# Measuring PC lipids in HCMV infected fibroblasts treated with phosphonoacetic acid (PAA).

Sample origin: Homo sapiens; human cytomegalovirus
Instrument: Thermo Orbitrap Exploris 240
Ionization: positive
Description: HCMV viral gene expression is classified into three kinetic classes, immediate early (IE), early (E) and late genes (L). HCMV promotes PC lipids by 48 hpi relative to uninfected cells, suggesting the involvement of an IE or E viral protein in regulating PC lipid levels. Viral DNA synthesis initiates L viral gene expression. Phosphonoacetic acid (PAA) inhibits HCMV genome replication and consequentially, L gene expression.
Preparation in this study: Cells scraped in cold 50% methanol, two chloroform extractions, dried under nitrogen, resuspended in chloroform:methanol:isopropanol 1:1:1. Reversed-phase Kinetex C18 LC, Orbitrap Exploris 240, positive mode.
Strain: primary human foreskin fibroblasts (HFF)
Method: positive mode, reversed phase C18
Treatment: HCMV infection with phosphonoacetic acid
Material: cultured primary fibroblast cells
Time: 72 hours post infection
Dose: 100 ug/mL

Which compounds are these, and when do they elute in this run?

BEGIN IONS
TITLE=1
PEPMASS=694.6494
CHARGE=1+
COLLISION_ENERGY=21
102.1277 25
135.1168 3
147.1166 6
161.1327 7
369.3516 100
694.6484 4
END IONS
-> Ion formula C47H84NO2+; adduct and structure open. Class: Steroids and steroid derivatives. Confidence 1.00. Eluted at 12.4 min.
Assigned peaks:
694.6484: precursor
369.3516: C27H45+
161.1327: C12H17+
147.1166: C11H15+

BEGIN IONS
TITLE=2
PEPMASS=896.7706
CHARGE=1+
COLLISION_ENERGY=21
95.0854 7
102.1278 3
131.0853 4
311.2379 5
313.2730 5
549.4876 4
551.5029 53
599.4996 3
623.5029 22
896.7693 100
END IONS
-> [M+NH4]+ of TG 54:6, C57H98O6 (rule-based lipid annotation). Eluted at 11.8 min.
Assigned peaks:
896.7693: precursor
623.5029: C41H67O4+
551.5029: C35H67O4+
549.4876: C35H65O4+
313.2730: C19H37O3+
131.0853: C10H11+
102.1278: C6H16N+
95.0854: C7H11+

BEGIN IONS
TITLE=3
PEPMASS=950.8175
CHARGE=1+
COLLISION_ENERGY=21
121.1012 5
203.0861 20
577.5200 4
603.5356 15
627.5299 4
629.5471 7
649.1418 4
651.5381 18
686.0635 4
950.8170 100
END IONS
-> Lipid: TG 58:7 (C61H104O6, [M+NH4]+). Eluted at 12.2 min.
Assigned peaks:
950.8170: precursor
603.5356: C39H71O4+
577.5200: C37H69O4+
203.0861: C16H11+
121.1012: C9H13+

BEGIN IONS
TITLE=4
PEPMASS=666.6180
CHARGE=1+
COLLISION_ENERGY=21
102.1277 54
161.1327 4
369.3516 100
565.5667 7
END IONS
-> Ion formula C45H80NO2+; adduct and structure open. Class: Steroids and steroid derivatives. Confidence 1.00. Eluted at 11.9 min.
Assigned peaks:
369.3516: C27H45+

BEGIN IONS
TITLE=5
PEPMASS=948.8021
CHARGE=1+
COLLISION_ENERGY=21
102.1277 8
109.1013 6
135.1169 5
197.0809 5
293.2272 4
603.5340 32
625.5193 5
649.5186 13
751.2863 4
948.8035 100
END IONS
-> Ion formula C61H106NO6+; adduct and structure open. Class: Glycerolipids. Confidence 1.00. Eluted at 12.0 min.
Assigned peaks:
948.8035: precursor
649.5186: C43H69O4+
625.5193: C41H69O4+
603.5340: C39H71O4+
293.2272: C22H29+
197.0809: C10H13O4+
135.1169: C10H15+
109.1013: C8H13+

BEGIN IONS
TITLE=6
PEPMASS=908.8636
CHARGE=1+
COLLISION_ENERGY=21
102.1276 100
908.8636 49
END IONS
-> Ion formula C57H114NO6+; adduct and structure open. Confidence 0.99. Eluted at 12.1 min.

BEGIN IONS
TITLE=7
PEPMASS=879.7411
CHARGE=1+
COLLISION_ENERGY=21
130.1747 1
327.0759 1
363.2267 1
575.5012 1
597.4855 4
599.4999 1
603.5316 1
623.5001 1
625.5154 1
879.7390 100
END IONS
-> C55H100NaO6+; most likely C55H100O6 as [M+Na]+. No structure assigned. Class: Glycerolipids. Confidence 0.92. Eluted at 12.0 min.
Assigned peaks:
879.7390: precursor
625.5154: C39H70NaO4+
623.5001: C39H68NaO4+
603.5316: C37H72NaO4+
599.4999: C37H68NaO4+
597.4855: C37H66NaO4+
575.5012: C35H68NaO4+

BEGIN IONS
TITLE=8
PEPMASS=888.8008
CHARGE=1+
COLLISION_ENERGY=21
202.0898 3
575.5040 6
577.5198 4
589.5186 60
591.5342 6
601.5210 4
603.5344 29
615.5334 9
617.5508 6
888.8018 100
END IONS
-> triacylglycerol; TG 53:3; C56H102O6; [M+NH4]+. Eluted at 12.2 min.
Assigned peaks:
888.8018: precursor
617.5508: C40H73O4+
615.5334: C40H71O4+
603.5344: C39H71O4+
591.5342: C38H71O4+
589.5186: C38H69O4+
577.5198: C37H69O4+
575.5040: C37H67O4+

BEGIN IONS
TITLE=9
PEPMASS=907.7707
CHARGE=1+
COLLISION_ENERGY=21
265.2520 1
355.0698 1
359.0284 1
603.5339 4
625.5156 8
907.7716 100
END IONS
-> Ion formula probably C57H104NaO6+. Eluted at 12.4 min.
Assigned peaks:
907.7716: precursor
625.5156: C39H70NaO4+
603.5339: C39H71O4+
265.2520: C18H33O+

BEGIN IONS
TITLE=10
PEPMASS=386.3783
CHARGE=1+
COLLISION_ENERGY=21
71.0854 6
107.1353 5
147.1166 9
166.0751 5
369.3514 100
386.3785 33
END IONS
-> Ion formula C27H48N+; adduct and structure open. Class: Steroids and steroid derivatives. Confidence 0.96. Eluted at 12.3 min.
Assigned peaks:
386.3785: precursor
369.3514: C27H45+ loss of NH3
147.1166: C11H15+
71.0854: C5H11+

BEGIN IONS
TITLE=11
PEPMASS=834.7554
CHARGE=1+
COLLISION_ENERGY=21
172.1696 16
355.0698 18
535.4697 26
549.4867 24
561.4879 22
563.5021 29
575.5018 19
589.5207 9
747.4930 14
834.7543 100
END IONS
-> Formula only (level 4): ion C52H100NO6+; adduct uncertain. Eluted at 11.7 min.
Assigned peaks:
834.7543: precursor
575.5018: C37H67O4+
563.5021: C36H67O4+
561.4879: C36H65O4+
549.4867: C35H65O4+
172.1696: C10H22NO+

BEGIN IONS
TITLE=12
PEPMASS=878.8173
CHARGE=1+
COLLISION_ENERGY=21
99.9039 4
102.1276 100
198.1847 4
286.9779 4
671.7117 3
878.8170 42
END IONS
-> Ion formula C55H108NO6+; adduct and structure open. Confidence 0.94. Eluted at 11.3 min.
Assigned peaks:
878.8170: precursor
198.1847: C12H24NO+
